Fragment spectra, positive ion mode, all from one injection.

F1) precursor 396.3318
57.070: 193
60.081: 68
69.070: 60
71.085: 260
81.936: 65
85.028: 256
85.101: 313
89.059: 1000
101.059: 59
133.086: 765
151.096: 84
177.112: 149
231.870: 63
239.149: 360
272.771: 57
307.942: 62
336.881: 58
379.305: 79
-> Ion C20H46NO6+, likely [M+NH4]+ of C20H42O6; structure open. Class: Organooxygen compounds. Eluted at 837 s.
Ranked candidates for C20H42O6 [M+NH4]+: 2-[2-[2-[2-(2-decoxyethoxy)ethoxy]ethoxy]ethoxy]ethanol, CCCCCCCCCCOCCOCCOCCOCCOCCO, p=0.52 | CCCCC(C)CCCCOCCOCCOCCOCCOCCO, p=0.06 | CCCCCCC(C)CCOCCOCCOCCOCCOCCO, p=0.05 | CC(C)CCCCCCCOCCOCCOCCOCCOCCO, p=0.04 | CCCCCC(C)CCCOCCOCCOCCOCCOCCO, p=0.04 | none of these, p=0.29
Peaks: 57.070 = C4H9+ | 69.070 = C5H9+ | 71.085 = C5H11+ | 85.028 = C4H5O2+ | 85.101 = C6H13+ | 89.059 = C4H9O2+ | 101.059 = C5H9O2+ | 133.086 = C6H13O3+ | 151.096 = C6H15O4+ | 177.112 = C8H17O4+ | 239.149 = C10H23O6+ | 379.305 = C20H43O6+ (NH3 lost)

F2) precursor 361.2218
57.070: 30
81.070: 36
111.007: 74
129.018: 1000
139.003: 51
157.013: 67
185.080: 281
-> Level 2: Tributyl citrate | C18H32O7 | [M+H]+ | CCCCOC(=O)CC(O)(CC(=O)OCCCC)C(=O)OCCCC. Eluted at 848 s.
Peaks: 57.070 = C4H9+ (*CCCC) | 111.007 = C5H3O3+ | 129.018 = C5H5O4+ | 157.013 = C6H5O5+ | 185.080 = C9H13O4+

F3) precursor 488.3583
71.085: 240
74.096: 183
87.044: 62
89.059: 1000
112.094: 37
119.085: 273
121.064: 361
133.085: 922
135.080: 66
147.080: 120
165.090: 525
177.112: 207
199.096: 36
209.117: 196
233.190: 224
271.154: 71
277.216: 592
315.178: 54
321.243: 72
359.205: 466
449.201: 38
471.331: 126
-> Composition C26H50NO7+; not identified further. Class: Benzene and substituted derivatives. Eluted at 885 s.
Peaks: 71.085 = C5H11+ | 87.044 = C4H7O2+ | 119.085 = C9H11+ | 121.064 = C8H9O+ | 135.080 = C9H11O+ | 147.080 = C10H11O+ | 165.090 = C10H13O2+ | 209.117 = C12H17O3+ | 233.190 = C16H25O+ | 271.154 = C14H23O5+ | 359.205 = C18H31O7+ | 471.331 = C26H47O7+ (NH3 lost)

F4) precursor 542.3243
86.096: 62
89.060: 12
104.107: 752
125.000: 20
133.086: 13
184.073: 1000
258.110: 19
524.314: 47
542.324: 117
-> Fragments are those of a lysophosphatidylcholine. Mass fits LPC 20:5, C28H48NO7P, as [M+H]+. Eluted at 856 s.
Peaks: 86.096 = C5H12N+ | 104.107 = C5H14NO+ | 184.073 = C5H15NO4P+ | 542.324 = C28H49NO7P+ precursor

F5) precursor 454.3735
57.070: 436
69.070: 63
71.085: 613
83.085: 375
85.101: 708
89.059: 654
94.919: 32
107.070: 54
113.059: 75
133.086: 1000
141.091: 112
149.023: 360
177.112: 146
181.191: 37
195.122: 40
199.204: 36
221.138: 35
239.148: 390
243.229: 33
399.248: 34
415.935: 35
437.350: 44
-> Ion C23H52NO7+, likely [M+NH4]+ of C23H48O7; structure open. Class: Organooxygen compounds. Eluted at 888 s.
Ranked candidates for C23H48O7 [M+NH4]+: CCCCCCCCCCOCC(C)OCCOCCOCCOCCOCCO (in silico), p=0.17 | none of these, p=0.83
Peaks: 57.070 = C4H9+ | 69.070 = C5H9+ | 71.085 = C5H11+ | 83.085 = C6H11+ | 85.101 = C6H13+ | 89.059 = C4H9O2+ | 107.070 = C4H11O3+ | 113.059 = C6H9O2+ | 133.086 = C6H13O3+ | 141.091 = C8H13O2+ | 177.112 = C8H17O4+ | 195.122 = C8H19O5+ | 239.148 = C10H23O6+

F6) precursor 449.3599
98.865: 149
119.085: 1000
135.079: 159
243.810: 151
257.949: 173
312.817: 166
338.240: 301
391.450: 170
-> Ion C26H50NaO4+, likely [M+Na]+ of C26H50O4; structure open. Another ion of the same compound would help confirm this. Eluted at 849 s.
Peaks: 119.085 = C9H11+ | 135.079 = C9H11O+

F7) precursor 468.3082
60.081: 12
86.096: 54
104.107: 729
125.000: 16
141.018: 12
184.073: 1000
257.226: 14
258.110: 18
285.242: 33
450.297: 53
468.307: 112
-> Fragments are those of a lysophosphatidylcholine. Mass fits LPC 14:0, C22H46NO7P, as [M+H]+. Eluted at 864 s.
Peaks: 86.096 = C5H12N+ | 104.107 = C5H14NO+ | 184.073 = C5H15NO4P+ | 450.297 = C22H45NO6P+ (H2O lost) | 468.307 = C22H47NO7P+ precursor

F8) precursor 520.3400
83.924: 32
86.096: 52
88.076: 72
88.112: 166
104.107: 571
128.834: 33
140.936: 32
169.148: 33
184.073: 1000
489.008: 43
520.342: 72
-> lysophosphatidylcholine; LPC 18:2; C26H50NO7P; [M+H]+. Eluted at 830 s.
Peaks: 86.096 = C5H12N+ | 88.076 = C4H10NO+ | 88.112 = C5H14N+ | 104.107 = C5H14NO+ | 184.073 = C5H15NO4P+ | 520.342 = C26H51NO7P+ precursor

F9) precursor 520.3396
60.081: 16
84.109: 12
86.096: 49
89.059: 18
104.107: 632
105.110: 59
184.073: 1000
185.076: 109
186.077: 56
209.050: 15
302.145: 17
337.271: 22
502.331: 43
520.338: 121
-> lysophosphatidylcholine; LPC 18:2; C26H50NO7P; [M+H]+. Eluted at 853 s.
Peaks: 86.096 = C5H12N+ | 104.107 = C5H14NO+ | 184.073 = C5H15NO4P+ | 520.338 = C26H51NO7P+ precursor

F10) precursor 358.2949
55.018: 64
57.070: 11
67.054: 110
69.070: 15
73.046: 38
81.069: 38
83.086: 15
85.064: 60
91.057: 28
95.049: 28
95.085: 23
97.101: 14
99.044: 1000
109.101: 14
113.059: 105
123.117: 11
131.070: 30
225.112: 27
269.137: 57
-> Composition C20H40NO4+; not identified further. Eluted at 883 s.
Peaks: 55.018 = C3H3O+ | 67.054 = C5H7+ | 85.064 = C5H9O+ | 99.044 = C5H7O2+ | 113.059 = C6H9O2+

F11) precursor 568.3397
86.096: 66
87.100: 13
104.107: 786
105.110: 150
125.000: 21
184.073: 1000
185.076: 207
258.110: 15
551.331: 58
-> Lipid: LPC 22:6 (C30H50NO7P, [M+H]+). Eluted at 886 s.
Peaks: 86.096 = C5H12N+ | 104.107 = C5H14NO+ | 184.073 = C5H15NO4P+

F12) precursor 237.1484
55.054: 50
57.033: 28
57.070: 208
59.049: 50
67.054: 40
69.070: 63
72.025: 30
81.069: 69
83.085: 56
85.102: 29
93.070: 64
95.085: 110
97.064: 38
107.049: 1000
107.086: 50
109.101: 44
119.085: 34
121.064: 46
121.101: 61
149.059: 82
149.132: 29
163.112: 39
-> Ion C14H21O3+, likely [M+H]+ of C14H20O3; structure open. Eluted at 893 s.
Peaks: 55.054 = C4H7+ | 57.070 = C4H9+ | 59.049 = C3H7O+ | 69.070 = C5H9+ | 81.069 = C6H9+ | 83.085 = C6H11+ | 93.070 = C7H9+ | 95.085 = C7H11+ | 107.049 = C7H7O+ | 107.086 = C8H11+ | 109.101 = C8H13+ | 121.064 = C8H9O+ | 121.101 = C9H13+ | 149.059 = C9H9O2+ (C5H12O lost)

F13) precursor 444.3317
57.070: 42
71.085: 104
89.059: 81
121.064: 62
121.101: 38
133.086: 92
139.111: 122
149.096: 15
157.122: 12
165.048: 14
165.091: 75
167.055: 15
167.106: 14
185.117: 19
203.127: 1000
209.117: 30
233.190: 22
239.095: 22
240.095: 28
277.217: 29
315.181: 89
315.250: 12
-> Ion C24H46NO6+, likely [M+NH4]+ of C24H42O6; structure open. Eluted at 889 s.
Peaks: 57.070 = C4H9+ | 71.085 = C5H11+ | 121.064 = C8H9O+ | 139.111 = C9H15O+ | 165.091 = C10H13O2+ | 203.127 = C10H19O4+ | 315.181 = C16H27O6+

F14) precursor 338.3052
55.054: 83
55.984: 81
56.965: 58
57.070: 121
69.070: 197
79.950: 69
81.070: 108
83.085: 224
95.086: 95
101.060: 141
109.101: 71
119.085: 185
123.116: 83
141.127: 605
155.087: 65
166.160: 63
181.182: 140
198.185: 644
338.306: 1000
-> Composition C21H40NO2+; not identified further. Eluted at 893 s.
Peaks: 55.054 = C4H7+ | 57.070 = C4H9+ | 69.070 = C5H9+ | 81.070 = C6H9+ | 83.085 = C6H11+ | 95.086 = C7H11+ | 101.060 = C5H9O2+ | 109.101 = C8H13+ | 119.085 = C9H11+ | 123.116 = C9H15+ | 141.127 = C9H17O+ | 166.160 = C11H20N+ | 198.185 = C12H24NO+ | 338.306 = C21H40NO2+ precursor

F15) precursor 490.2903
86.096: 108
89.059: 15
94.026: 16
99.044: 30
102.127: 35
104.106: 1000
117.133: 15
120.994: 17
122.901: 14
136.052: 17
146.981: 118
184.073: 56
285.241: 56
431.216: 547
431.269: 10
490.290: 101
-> C22H46NO7P, seen as [M+Na]+: LPC 14:0. Eluted at 874 s.
Peaks: 86.096 = C5H12N+ | 104.106 = C5H14NO+ | 146.981 = C2H5NaO4P+ | 285.241 = C17H33O3+ | 431.216 = C19H37NaO7P+ (C3H9N lost) | 490.290 = C22H46NNaO7P+ precursor

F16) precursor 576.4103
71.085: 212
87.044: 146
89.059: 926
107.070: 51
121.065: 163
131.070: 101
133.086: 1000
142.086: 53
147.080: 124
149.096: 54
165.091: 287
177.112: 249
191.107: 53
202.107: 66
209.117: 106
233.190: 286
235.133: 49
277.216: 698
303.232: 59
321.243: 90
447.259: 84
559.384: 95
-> Composition C30H58NO9+; not identified further. Eluted at 876 s.
Peaks: 71.085 = C5H11+ | 87.044 = C4H7O2+ | 89.059 = C4H9O2+ | 107.070 = C4H11O3+ | 121.065 = C8H9O+ | 131.070 = C6H11O3+ | 133.086 = C6H13O3+ | 147.080 = C10H11O+ | 149.096 = C10H13O+ | 165.091 = C10H13O2+ | 177.112 = C8H17O4+ | 191.107 = C12H15O2+ | 202.107 = C9H16NO4+ | 209.117 = C12H17O3+ | 233.190 = C16H25O+ | 277.216 = C18H29O2+ | 303.232 = C20H31O2+ | 447.259 = C22H39O9+ | 559.384 = C30H55O9+ (NH3 lost)

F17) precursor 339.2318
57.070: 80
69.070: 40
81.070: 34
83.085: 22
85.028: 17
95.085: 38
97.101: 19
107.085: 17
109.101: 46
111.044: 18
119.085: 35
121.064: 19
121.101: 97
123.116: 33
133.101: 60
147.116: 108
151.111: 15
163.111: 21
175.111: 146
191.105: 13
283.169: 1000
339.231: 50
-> Composition C23H31O2+; not identified further. Eluted at 863 s.
Peaks: 57.070 = C4H9+ | 69.070 = C5H9+ | 109.101 = C8H13+ | 121.101 = C9H13+ | 133.101 = C10H13+ | 147.116 = C11H15+ | 175.111 = C12H15O+ | 283.169 = C19H23O2+ (C4H8 lost) | 339.231 = C23H31O2+ precursor

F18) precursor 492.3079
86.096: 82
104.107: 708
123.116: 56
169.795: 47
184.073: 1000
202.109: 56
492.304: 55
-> [M+H]+ of LPC 16:2, C24H46NO7P (rule-based lipid annotation). Eluted at 849 s.
Peaks: 86.096 = C5H12N+ | 104.107 = C5H14NO+ | 123.116 = C9H15+ | 184.073 = C5H15NO4P+ | 492.304 = C24H47NO7P+ precursor

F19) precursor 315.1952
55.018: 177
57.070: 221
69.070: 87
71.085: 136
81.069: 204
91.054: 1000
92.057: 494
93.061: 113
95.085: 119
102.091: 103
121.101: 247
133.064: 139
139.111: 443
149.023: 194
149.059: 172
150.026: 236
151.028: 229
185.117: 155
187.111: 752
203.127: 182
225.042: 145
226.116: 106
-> Composition C20H27O3+; not identified further. Eluted at 824 s.
Peaks: 55.018 = C3H3O+ | 57.070 = C4H9+ | 69.070 = C5H9+ | 71.085 = C5H11+ | 81.069 = C6H9+ | 91.054 = C7H7+ | 95.085 = C7H11+ | 121.101 = C9H13+ | 133.064 = C9H9O+ | 139.111 = C9H15O+ | 149.023 = C8H5O3+ | 149.059 = C9H9O2+ | 185.117 = C10H17O3+ | 187.111 = C13H15O+

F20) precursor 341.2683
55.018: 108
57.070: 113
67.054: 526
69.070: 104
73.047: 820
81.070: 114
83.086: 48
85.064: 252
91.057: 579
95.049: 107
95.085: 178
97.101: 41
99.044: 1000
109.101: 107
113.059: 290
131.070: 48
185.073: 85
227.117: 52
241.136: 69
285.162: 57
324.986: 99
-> Ion C20H37O4+, likely [M+H]+ of C20H36O4; structure open. Eluted at 879 s.
Peaks: 55.018 = C3H3O+ | 57.070 = C4H9+ | 67.054 = C5H7+ | 69.070 = C5H9+ | 81.070 = C6H9+ | 83.086 = C6H11+ | 85.064 = C5H9O+ | 95.049 = C6H7O+ | 95.085 = C7H11+ | 97.101 = C7H13+ | 99.044 = C5H7O2+ | 109.101 = C8H13+ | 113.059 = C6H9O2+ | 131.070 = C6H11O3+

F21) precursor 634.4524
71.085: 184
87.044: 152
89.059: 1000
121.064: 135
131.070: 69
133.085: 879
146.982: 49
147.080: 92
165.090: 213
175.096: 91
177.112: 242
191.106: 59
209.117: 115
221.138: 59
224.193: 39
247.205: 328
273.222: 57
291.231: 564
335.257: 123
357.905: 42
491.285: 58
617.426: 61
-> [M+NH4]+ of Nonoxynol-9 (C33H60O10); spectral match. CCCCCCCCCc1ccc(OCCOCCOCCOCCOCCOCCOCCOCCOCCO)cc1. Eluted at 883 s.
Peaks: 71.085 = C5H11+ (*CCCCC) | 87.044 = C4H7O2+ | 89.059 = C4H9O2+ (*CCOCCO) | 121.064 = C8H9O+ | 131.070 = C6H11O3+ | 133.085 = C6H13O3+ (*CCOCCOCCO) | 147.080 = C10H11O+ | 165.090 = C10H13O2+ | 175.096 = C8H15O4+ | 177.112 = C8H17O4+ (*CCOCCOCCOCCO) | 191.106 = C12H15O2+ | 209.117 = C12H17O3+ | 221.138 = C10H21O5+ (*CCOCCOCCOCCOCCO) | 247.205 = C17H27O+ (*CCOc1ccc(CCCCCCCCC)cc1) | 291.231 = C19H31O2+ (*CCOCCOc1ccc(CCCCCCCCC)cc1) | 335.257 = C21H35O3+ (*CCOCCOCCOc1ccc(CCCCCCCCC)cc1) | 491.285 = C24H43O10+ (*c1ccc(OCCOCCOCCOCCOCCOCCOCCOCCOCCO)cc1) | 617.426 = C33H61O10+ (NH3 lost)

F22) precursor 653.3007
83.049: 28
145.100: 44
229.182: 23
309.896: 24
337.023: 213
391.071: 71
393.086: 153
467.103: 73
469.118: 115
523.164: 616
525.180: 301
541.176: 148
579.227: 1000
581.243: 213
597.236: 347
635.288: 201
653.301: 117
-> Precursor ion composition C29H49O16+; no structure assigned. Eluted at 873 s.
Peaks: 145.100 = C11H13+ | 337.023 = C7H13O15+ | 391.071 = C11H19O15+ | 393.086 = C11H21O15+ | 467.103 = C17H23O15+ | 469.118 = C17H25O15+ | 523.164 = C21H31O15+ | 525.180 = C21H33O15+ | 541.176 = C21H33O16+ | 579.227 = C25H39O15+ (C4H10O lost) | 581.243 = C25H41O15+ (C4H8O lost) | 597.236 = C25H41O16+ (C4H8 lost) | 635.288 = C29H47O15+ (H2O lost) | 653.301 = C29H49O16+ precursor

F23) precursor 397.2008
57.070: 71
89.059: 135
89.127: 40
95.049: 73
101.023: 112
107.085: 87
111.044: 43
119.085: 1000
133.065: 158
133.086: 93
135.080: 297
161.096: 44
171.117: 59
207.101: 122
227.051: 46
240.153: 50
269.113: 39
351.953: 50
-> Composition C24H29O5+; not identified further. Eluted at 850 s.
Peaks: 57.070 = C4H9+ | 95.049 = C6H7O+ | 101.023 = C4H5O3+ | 107.085 = C8H11+ | 111.044 = C6H7O2+ | 119.085 = C9H11+ | 133.065 = C9H9O+ | 135.080 = C9H11O+ | 161.096 = C11H13O+ | 171.117 = C13H15+ | 207.101 = C12H15O3+

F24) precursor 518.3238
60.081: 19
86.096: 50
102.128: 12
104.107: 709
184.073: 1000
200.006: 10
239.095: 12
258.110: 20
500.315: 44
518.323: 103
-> LPC 18:3, C26H48NO7P, [M+H]+; lysophosphatidylcholine by its class-specific fragments. Eluted at 879 s.
Peaks: 86.096 = C5H12N+ | 104.107 = C5H14NO+ | 184.073 = C5H15NO4P+ | 518.323 = C26H49NO7P+ precursor

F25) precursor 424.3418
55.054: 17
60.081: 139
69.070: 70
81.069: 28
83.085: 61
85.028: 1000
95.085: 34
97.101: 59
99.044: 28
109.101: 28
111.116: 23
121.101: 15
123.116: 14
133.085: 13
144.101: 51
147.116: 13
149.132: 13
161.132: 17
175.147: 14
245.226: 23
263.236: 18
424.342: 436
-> Composition C25H46NO4+; not identified further. Class: Fatty Acyls. Eluted at 880 s.
Peaks: 60.081 = C3H10N+ | 69.070 = C5H9+ | 83.085 = C6H11+ | 85.028 = C4H5O2+ | 97.101 = C7H13+ | 144.101 = C7H14NO2+ | 424.342 = C25H46NO4+ precursor

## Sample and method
Species: Homo sapiens
Mass spectrometer: Orbitrap Eclipse
Sample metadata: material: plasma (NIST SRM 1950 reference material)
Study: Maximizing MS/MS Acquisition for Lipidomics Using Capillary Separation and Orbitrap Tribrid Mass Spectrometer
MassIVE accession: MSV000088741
